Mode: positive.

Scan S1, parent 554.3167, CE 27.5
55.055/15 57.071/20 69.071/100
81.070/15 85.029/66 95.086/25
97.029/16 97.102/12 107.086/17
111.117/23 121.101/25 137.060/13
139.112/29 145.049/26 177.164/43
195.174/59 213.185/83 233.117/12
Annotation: Likely formula C25H44O12 ([M+NH4]+, ion C25H48NO12+). Confidence 0.99.
Annotated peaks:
55.055 = C4H7+
57.071 = C4H9+
69.071 = C5H9+
81.070 = C6H9+
85.029 = C4H5O2+
95.086 = C7H11+
97.029 = C5H5O2+
97.102 = C7H13+
107.086 = C8H11+
111.117 = C8H15+
121.101 = C9H13+
137.060 = C8H9O2+
139.112 = C9H15O+
145.049 = C6H9O4+
177.164 = C13H21+
195.174 = C13H23O+
213.185 = C13H25O2+
233.117 = C14H17O3+

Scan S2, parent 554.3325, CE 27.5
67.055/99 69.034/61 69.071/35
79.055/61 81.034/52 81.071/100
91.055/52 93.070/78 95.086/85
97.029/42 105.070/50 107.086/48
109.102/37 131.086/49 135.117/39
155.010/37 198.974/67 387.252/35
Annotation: Ion formula C29H48NO9+; adduct and structure open. Confidence 0.95.
Annotated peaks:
67.055 = C5H7+
69.034 = C4H5O+
69.071 = C5H9+
79.055 = C6H7+
81.034 = C5H5O+
81.071 = C6H9+
91.055 = C7H7+
93.070 = C7H9+
95.086 = C7H11+
97.029 = C5H5O2+
105.070 = C8H9+
107.086 = C8H11+
109.102 = C8H13+
131.086 = C10H11+
135.117 = C10H15+
387.252 = C24H35O4+

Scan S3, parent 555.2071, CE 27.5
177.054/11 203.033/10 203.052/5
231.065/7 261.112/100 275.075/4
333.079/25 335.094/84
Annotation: Unassigned.

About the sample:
Source given for the study: Clematis chinensis
MS platform: Q Exactive
Title: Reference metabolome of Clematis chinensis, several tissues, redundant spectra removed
